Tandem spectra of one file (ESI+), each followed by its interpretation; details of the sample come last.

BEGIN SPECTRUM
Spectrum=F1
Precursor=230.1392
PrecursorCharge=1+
42.0342   11 "C2H4N+";
44.0489   4 "C2H6N+";
57.0693   6 "C4H9+";
58.0634   3;
62.0621   2;
66.0305   2;
71.0859   1;
82.0651   4 "C5H8N+";
107.0589   16;
119.0849   5 "C9H11+";
124.0876   47 "C6H10N3+";
124.1326   1;
148.0838   7;
149.0788   5;
176.0316   4;
189.1133   16 "C10H13N4+ (C2H3N lost)";
212.2326   4;
230.1396   100 "C12H16N5+ precursor"
END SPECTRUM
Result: The ion is C12H16N5+. Likely class: Diazines. Confidence 0.94. RT 117.3 min.

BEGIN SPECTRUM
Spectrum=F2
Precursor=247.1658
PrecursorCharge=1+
42.0339   23 "C2H4N+";
43.0556   7;
107.0577   6;
115.0558   14;
124.0869   100 "C6H10N3+";
148.0835   3;
189.1151   2;
199.2269   5;
206.1383   16
END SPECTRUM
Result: The ion is C12H19N6+. This ion alone may not settle the call. Confidence 0.90. RT 117.3 min.

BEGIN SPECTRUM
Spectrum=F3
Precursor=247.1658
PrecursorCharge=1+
42.0334   10 "C2H4N+";
74.0615   13;
74.0839   1;
105.0676   23;
115.0539   16;
124.0870   100 "C6H10N3+";
124.1223   2;
135.0764   2;
148.0877   32 "C8H10N3+ (C4H9N3 lost)";
148.1268   1;
165.1119   12;
229.2282   3
END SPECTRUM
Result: The ion is C12H19N6+. This ion alone may not settle the call. Confidence 0.92. RT 117.4 min.

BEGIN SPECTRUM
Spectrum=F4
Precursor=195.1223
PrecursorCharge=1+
45.0345   100 "C2H5O+";
55.0547   14 "C4H7+";
67.0567   7;
96.0908   10;
138.0642   13
END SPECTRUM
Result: The ion is C8H19O5+. Confidence 0.94. RT 117.4 min.
Chance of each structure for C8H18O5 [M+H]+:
- 5-(2,3-dihydroxypropoxy)pentane-1,2-diol, OCC(O)CCCOCC(O)CO, p=5%
- 4-(hydroxymethyl)-5-methylhexane-1,2,4,5-tetrol, CC(C)(O)C(O)(CO)CC(O)CO, p=4%
- 5-(2,3-dihydroxypropoxy)pentane-1,4-diol, OCCCC(O)COCC(O)CO, p=4%
- none of these, p=87%

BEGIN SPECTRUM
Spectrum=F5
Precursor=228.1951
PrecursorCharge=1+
55.0552   37;
55.0766   2;
67.0557   68;
69.0694   39 "C5H9+";
70.0664   10;
71.0859   5 "C5H11+";
79.0536   9 "C6H7+";
81.0708   85 "C6H9+";
83.0483   37 "C5H7O+";
83.0845   45 "C6H11+";
85.0644   41 "C5H9O+";
93.0700   9 "C7H9+";
95.0862   100 "C7H11+";
95.1253   3;
97.1020   42 "C7H13+";
109.1008   29 "C8H13+";
111.0782   29;
123.1164   26 "C9H15+"
END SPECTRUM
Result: The ion is C13H26NO2+. Likely class: Fatty Acyls. Confidence 1.00. RT 117.4 min.

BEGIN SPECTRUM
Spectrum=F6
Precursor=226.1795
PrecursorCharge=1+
43.0187   27 "C2H3O+";
55.0546   79 "C4H7+";
64.9779   10;
69.0327   26 "C4H5O+";
69.0676   30;
71.0486   15 "C4H7O+";
72.0803   28 "C4H10N+";
79.0536   44 "C6H7+";
81.0690   100 "C6H9+";
83.0843   17;
84.0802   43 "C5H10N+";
95.0842   40;
107.0868   15;
109.0998   11;
117.0678   42;
133.0982   16;
167.8721   21;
180.1740   30 "C12H22N+ (CH2O2 lost)"
END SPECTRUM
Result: Ion C13H24NO2+, likely [M+H]+ of C13H23NO2; structure open. Confidence 0.91. RT 117.4 min.

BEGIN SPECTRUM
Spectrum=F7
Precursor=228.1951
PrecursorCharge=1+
41.0393   80 "C3H5+";
43.0541   31 "C3H7+";
55.0539   94 "C4H7+";
69.0692   60 "C5H9+";
69.0944   3;
81.0697   9 "C6H9+";
93.0678   8;
95.0849   89 "C7H11+";
97.1001   21 "C7H13+";
109.1011   100 "C8H13+";
113.0961   48 "C7H13O+";
123.0827   4;
133.1015   39 "C10H13+ (C3H13NO2 lost)";
141.0889   31;
214.0322   3
END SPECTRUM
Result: The ion is C13H26NO2+. Confidence 0.99. RT 117.4 min.

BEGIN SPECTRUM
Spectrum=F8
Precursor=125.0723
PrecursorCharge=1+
41.0387   10 "C3H5+ (C3H4N2O lost)";
42.0343   100 "C2H4N+ (C4H5NO lost)";
43.0379   38;
43.0605   1;
54.0334   11 "C3H4N+ (C3H5NO lost)";
54.0465   15;
56.0496   20 "C3H6N+ (C3H3NO lost)";
57.0334   26 "C3H5O+ (C3H4N2 lost)";
66.0318   8;
69.0436   6;
77.0341   3;
82.0520   10;
83.0603   17 "C4H7N2+ (C2H2O lost)";
84.0442   68 "C4H6NO+ (C2H3N lost)";
84.0636   20;
84.0799   16;
106.9640   2;
125.0694   42 "C6H9N2O+ precursor"
END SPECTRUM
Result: The ion is C6H9N2O+. Confidence 0.91. RT 117.4 min.

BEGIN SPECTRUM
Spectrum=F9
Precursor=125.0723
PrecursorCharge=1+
42.0342   86 "C2H4N+ (C4H5NO lost)";
43.0375   5;
44.0126   4;
55.0552   8;
66.0334   7 "C4H4N+ (C2H5NO lost)";
70.0646   6 "C4H8N+ (C2HNO lost)";
80.0482   4;
84.0439   100 "C4H6NO+ (C2H3N lost)";
84.0619   23;
84.0928   1;
107.0592   7;
107.0825   4;
109.0766   6;
125.0692   33
END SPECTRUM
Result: The ion is C6H9N2O+. Confidence 0.91. RT 117.5 min.

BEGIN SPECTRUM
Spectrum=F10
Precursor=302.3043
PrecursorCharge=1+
43.0545   12 "C3H7+";
57.0685   3;
71.0852   12 "C5H11+";
88.0745   12;
89.0614   6;
102.0919   9;
106.0841   5;
123.0781   3;
242.2481   9 "C15H32NO+ (C3H8O lost)";
284.2932   13 "C18H38NO+ (H2O lost)";
302.3052   100 "C18H40NO2+ precursor"
END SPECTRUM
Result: The ion is C18H40NO2+. Confidence 1.00. RT 117.6 min.

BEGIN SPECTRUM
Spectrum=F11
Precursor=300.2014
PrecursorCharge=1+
45.0338   82 "C2H5O+";
59.0480   3;
67.9518   3;
68.0498   10;
89.0599   100 "C4H9O2+ (piece *CCOCCO)";
133.0862   43 "C6H13O3+ (piece *CCOCCOCCO)";
133.1367   2
END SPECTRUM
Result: Hexaethylene glycol, OCCOCCOCCOCCOCCOCCO; C12H26O7, [M+NH4]+. No standard was run. Confidence 0.91. RT 117.7 min.
Chance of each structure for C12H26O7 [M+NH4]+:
- Hexaethylene glycol, OCCOCCOCCOCCOCCOCCO, p=91%
- none of these, p=9%

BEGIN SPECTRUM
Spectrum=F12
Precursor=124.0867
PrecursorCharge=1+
42.0344   67 "C2H4N+ (C4H6N2 lost)";
42.0627   1;
43.0289   1;
64.9262   1;
66.0342   9 "C4H4N+ (C2H6N2 lost)";
78.0414   4;
80.0499   2;
83.0607   36 "C4H7N2+ (C2H3N lost)";
96.0414   2;
107.0597   7 "C6H7N2+ (NH3 lost)";
124.0864   100 "C6H10N3+ precursor"
END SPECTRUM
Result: The ion is C6H10N3+. Confidence 1.00. RT 117.7 min.

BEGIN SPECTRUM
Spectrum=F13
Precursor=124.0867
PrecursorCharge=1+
42.0343   86 "C2H4N+ (C4H6N2 lost)";
43.0176   3;
55.0172   1;
64.9283   1;
67.0532   5 "C5H7+ (CH3N3 lost)";
79.0529   1;
83.0605   40 "C4H7N2+ (C2H3N lost)";
107.0567   4;
122.0220   1;
124.0863   100 "C6H10N3+ precursor"
END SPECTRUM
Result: The ion is C6H10N3+. Confidence 1.00. RT 117.8 min.

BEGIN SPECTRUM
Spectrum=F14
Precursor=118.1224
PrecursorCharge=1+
44.0499   64 "C2H6N+ (C4H10O lost)";
45.0345   54 "C2H5O+ (C4H11N lost)";
56.0496   2 "C3H6N+ (C3H10O lost)";
57.0563   7;
58.0655   100 "C3H8N+ (C3H8O lost)";
59.0731   89;
62.9283   2;
67.9348   6;
70.0666   6;
72.0815   83 "C4H10N+ (C2H6O lost)";
74.0979   24;
100.1120   33 "C6H14N+ (H2O lost)";
118.1225   16 "C6H16NO+ precursor"
END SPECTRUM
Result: Tentative: N,N-Diethylethanolamine (C6H15NO, [M+H]+), CCN(CC)CCO, or a close isomer. Class: Organic nitrogen compounds / Organonitrogen compounds. RT 117.8 min.

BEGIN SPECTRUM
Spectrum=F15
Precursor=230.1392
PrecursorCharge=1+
42.0335   15 "C2H4N+";
44.0498   4 "C2H6N+";
56.0577   10;
57.0703   10 "C4H9+";
66.0328   13 "C4H4N+";
71.0854   5 "C5H11+";
80.0503   6 "C5H6N+";
82.0658   15 "C5H8N+";
83.0604   2;
107.0587   3;
107.0831   8;
124.0872   65 "C6H10N3+";
148.0847   18;
149.0840   18;
172.0853   4;
189.1120   2;
213.1130   14 "C12H13N4+ (NH3 lost)";
230.1388   100 "C12H16N5+ precursor"
END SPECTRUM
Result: The ion is C12H16N5+. Likely class: Diazines. Confidence 0.94. RT 117.8 min.

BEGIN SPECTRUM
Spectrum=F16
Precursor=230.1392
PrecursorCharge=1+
42.0356   15;
82.0660   34 "C5H8N+";
82.1059   1;
107.0596   30 "C6H7N2+";
124.0864   49 "C6H10N3+";
145.0746   7;
148.0874   7 "C8H10N3+ (C4H6N2 lost)";
148.1803   4;
149.0818   30 "C7H9N4+ (C5H7N lost)";
171.1031   6;
189.1125   14 "C10H13N4+ (C2H3N lost)";
189.1482   1;
213.1119   4;
230.1401   100 "C12H16N5+ precursor"
END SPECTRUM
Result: The ion is C12H16N5+. Likely class: Diazines. Confidence 0.94. RT 117.8 min.

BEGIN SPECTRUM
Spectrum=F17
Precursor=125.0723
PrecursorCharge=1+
42.0345   100 "C2H4N+ (C4H5NO lost)";
43.0176   5 "C2H3O+ (C4H6N2 lost)";
43.0382   12;
66.0342   19 "C4H4N+ (C2H5NO lost)";
69.0429   8;
80.0527   2;
83.0572   8;
84.0440   78 "C4H6NO+ (C2H3N lost)";
84.0636   18;
107.0599   5 "C6H7N2+ (H2O lost)";
110.0838   8;
125.0715   16 "C6H9N2O+ precursor"
END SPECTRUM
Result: The ion is C6H9N2O+. Confidence 0.91. RT 118.0 min.

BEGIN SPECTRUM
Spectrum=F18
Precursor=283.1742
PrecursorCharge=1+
45.0341   100 "C2H5O+";
56.0231   6;
57.0454   3;
67.0551   4;
73.0643   5 "C4H9O+";
89.0592   30 "C4H9O2+";
95.0837   5;
109.1007   2;
133.0852   1;
139.1651   1;
151.0919   2;
177.0871   22;
240.1945   2;
266.1722   6
END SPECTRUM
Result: [M+H]+ of C12H26O7: Hexaethylene glycol, OCCOCCOCCOCCOCCOCCO, or an isomer much like it. Likely class: Organooxygen compounds. Confidence 0.93. RT 118.0 min.
Chance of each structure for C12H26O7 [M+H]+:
- Hexaethylene glycol, OCCOCCOCCOCCOCCOCCO, p=47%
- none of these, p=53%

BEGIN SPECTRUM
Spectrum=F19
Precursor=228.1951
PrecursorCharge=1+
41.0389   30 "C3H5+";
45.0326   16 "C2H5O+";
55.0561   41;
67.0549   20 "C5H7+";
70.0655   22 "C4H8N+";
81.0705   91 "C6H9+";
83.0860   76 "C6H11+";
88.0750   32 "C4H10NO+";
93.0694   25 "C7H9+";
94.0701   53;
95.0849   100 "C7H11+";
97.1004   36 "C7H13+";
109.1020   85 "C8H13+";
110.0606   4;
119.0850   34 "C9H11+";
123.0816   8;
175.1476   30 "C13H19+ (2 H2O + NH3 lost)";
176.2289   7
END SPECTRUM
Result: The ion is C13H26NO2+. Confidence 1.00. RT 118.0 min.

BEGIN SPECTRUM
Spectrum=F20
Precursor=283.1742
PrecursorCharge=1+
42.0347   11;
45.0337   100 "C2H5O+";
58.0739   4;
87.0439   20 "C4H7O2+";
89.0594   72 "C4H9O2+";
90.0634   5;
96.0535   7;
133.0874   2;
155.0662   4;
177.0886   1;
209.0758   6;
238.1873   3
END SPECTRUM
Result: [M+H]+ of C12H26O7: Hexaethylene glycol, OCCOCCOCCOCCOCCOCCO, or an isomer much like it. Likely class: Organooxygen compounds. Confidence 0.92. RT 118.1 min.
Chance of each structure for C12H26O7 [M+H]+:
- Hexaethylene glycol, OCCOCCOCCOCCOCCOCCO, p=46%
- none of these, p=54%

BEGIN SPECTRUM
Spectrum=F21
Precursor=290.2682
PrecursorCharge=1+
44.0497   11 "C2H6N+";
56.0485   7 "C3H6N+";
58.0289   11 "C2H4NO+";
58.0647   26 "C3H8N+";
69.0682   12;
71.0847   7 "C5H11+";
74.0613   16;
88.0753   33 "C4H10NO+";
100.1111   18 "C6H14N+";
118.0845   21;
122.0813   70 "C4H12NO3+";
149.0929   22;
170.1196   5;
206.1393   24;
216.9814   8;
242.2462   81 "C15H32NO+ (CH4O2 lost)";
243.2532   8;
290.2700   100 "C16H36NO3+ precursor"
END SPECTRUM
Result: The ion is C16H36NO3+. Confidence 0.91. RT 118.1 min.
Chance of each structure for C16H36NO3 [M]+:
- dodecyl-hydroxy-bis(2-hydroxyethyl)azanium, CCCCCCCCCCCC[N+](O)(CCO)CCO, p=30%
- CCCCCCCCCCCC[N+](CO)(CO)CCO (in silico), p=4%
- none of these, p=66%

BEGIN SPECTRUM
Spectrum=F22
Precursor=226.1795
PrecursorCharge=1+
55.0532   37 "C4H7+";
57.0704   39 "C4H9+";
59.0612   38;
69.0692   80 "C5H9+";
79.0528   25;
81.0693   100 "C6H9+";
83.0852   88 "C6H11+";
95.0863   61 "C7H11+";
107.0859   35 "C8H11+";
109.1008   40 "C8H13+";
121.1005   38 "C9H13+";
124.1148   52;
125.0896   49;
126.0699   21;
138.1256   30;
142.0929   12;
173.1285   43;
180.1746   62 "C12H22N+ (CH2O2 lost)"
END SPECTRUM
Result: The ion is C13H24NO2+. Confidence 1.00. RT 118.3 min.

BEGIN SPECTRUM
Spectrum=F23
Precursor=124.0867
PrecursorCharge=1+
42.0342   100 "C2H4N+ (C4H6N2 lost)";
42.0595   2;
44.0130   1;
59.0602   2;
66.0339   12 "C4H4N+ (C2H6N2 lost)";
80.0499   2;
83.0602   74 "C4H7N2+ (C2H3N lost)";
96.0621   4;
107.0606   8 "C6H7N2+ (NH3 lost)";
124.0863   76 "C6H10N3+ precursor"
END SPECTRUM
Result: The ion is C6H10N3+. Confidence 1.00. RT 118.3 min.

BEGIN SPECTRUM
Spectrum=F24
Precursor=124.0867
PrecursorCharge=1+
42.0341   100 "C2H4N+ (C4H6N2 lost)";
43.0285   2;
56.0225   3;
81.0716   2;
83.0601   47 "C4H7N2+ (C2H3N lost)";
107.0591   11;
124.0862   70 "C6H10N3+ precursor"
END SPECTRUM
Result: The ion is C6H10N3+. Confidence 1.00. RT 118.3 min.

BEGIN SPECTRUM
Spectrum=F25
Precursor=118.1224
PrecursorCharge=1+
42.0342   9;
43.0177   6;
44.0502   100 "C2H6N+ (C4H10O lost)";
45.0341   39 "C2H5O+ (C4H11N lost)";
46.0661   21 "C2H8N+ (C4H8O lost)";
58.0656   96 "C3H8N+ (C3H8O lost)";
59.0734   82;
70.0640   6 "C4H8N+ (C2H8O lost)";
72.0812   38 "C4H10N+ (C2H6O lost)";
74.0972   45 "C4H12N+ (C2H4O lost)";
85.0885   7;
100.1116   33 "C6H14N+ (H2O lost)";
102.0548   4;
103.0619   1;
118.1227   34 "C6H16NO+ precursor"
END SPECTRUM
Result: Tentative: N,N-Diethylethanolamine (C6H15NO, [M+H]+), CCN(CC)CCO, or a close isomer. Belongs to Organonitrogen compounds. RT 118.3 min.

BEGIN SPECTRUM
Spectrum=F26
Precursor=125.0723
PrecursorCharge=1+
42.0346   98 "C2H4N+ (C4H5NO lost)";
43.0173   4;
43.0373   18;
54.0794   3;
57.0677   5;
69.0450   11 "C3H5N2+ (C3H4O lost)";
72.0802   5;
81.0442   17 "C4H5N2+ (C2H4O lost)";
82.0525   7;
83.0588   3;
84.0444   100 "C4H6NO+ (C2H3N lost)";
97.0632   6;
107.0583   10;
108.0585   19
END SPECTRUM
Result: The ion is C6H9N2O+. Confidence 0.91. RT 118.6 min.

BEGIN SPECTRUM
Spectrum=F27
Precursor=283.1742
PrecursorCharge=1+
43.0545   3;
45.0339   100 "C2H5O+";
45.0600   1;
87.0431   9 "C4H7O2+";
89.0591   46 "C4H9O2+";
119.0498   4;
129.1095   7;
133.0863   11 "C6H13O3+";
177.1143   2;
181.1198   2;
238.1129   3
END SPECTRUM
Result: [M+H]+ of C12H26O7: Hexaethylene glycol, OCCOCCOCCOCCOCCOCCO, or an isomer much like it. Likely class: Organooxygen compounds. Confidence 0.93. RT 118.6 min.
Chance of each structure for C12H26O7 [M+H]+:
- Hexaethylene glycol, OCCOCCOCCOCCOCCOCCO, p=47%
- none of these, p=53%

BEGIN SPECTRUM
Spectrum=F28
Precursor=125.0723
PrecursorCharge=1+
41.0385   16 "C3H5+ (C3H4N2O lost)";
42.0345   100 "C2H4N+ (C4H5NO lost)";
43.0178   8 "C2H3O+ (C4H6N2 lost)";
43.0292   2;
43.0377   1;
53.0376   7 "C4H5+ (C2H4N2O lost)";
55.0533   7 "C4H7+ (C2H2N2O lost)";
67.0164   5;
83.0572   3;
84.0441   85 "C4H6NO+ (C2H3N lost)";
84.0616   14;
108.0458   2;
108.0633   3;
125.0738   17
END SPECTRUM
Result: The ion is C6H9N2O+. Confidence 0.91. RT 118.6 min.

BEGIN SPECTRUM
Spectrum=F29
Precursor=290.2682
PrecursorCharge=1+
45.0342   24 "C2H5O+";
45.0443   23;
56.0501   81 "C3H6N+";
58.0648   8 "C3H8N+";
68.0472   2;
71.0863   10 "C5H11+";
72.0433   14;
74.0667   2;
86.0604   20 "C4H8NO+";
114.0590   7;
118.0816   5;
122.0816   27 "C4H12NO3+";
203.1090   3;
240.7772   2;
242.2484   91 "C15H32NO+ (CH4O2 lost)";
254.2468   9 "C16H32NO+ (2 H2O lost)";
272.2549   28;
290.2686   100 "C16H36NO3+ precursor"
END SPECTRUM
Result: The ion is C16H36NO3+. Confidence 0.95. RT 118.6 min.

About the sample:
Source: Homo sapiens
Mass spectrometer: 6545 Q-TOF LC/MS
Study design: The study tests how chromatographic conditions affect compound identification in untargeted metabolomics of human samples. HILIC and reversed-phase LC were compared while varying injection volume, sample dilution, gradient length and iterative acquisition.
Dose: 20 uL injection
Study: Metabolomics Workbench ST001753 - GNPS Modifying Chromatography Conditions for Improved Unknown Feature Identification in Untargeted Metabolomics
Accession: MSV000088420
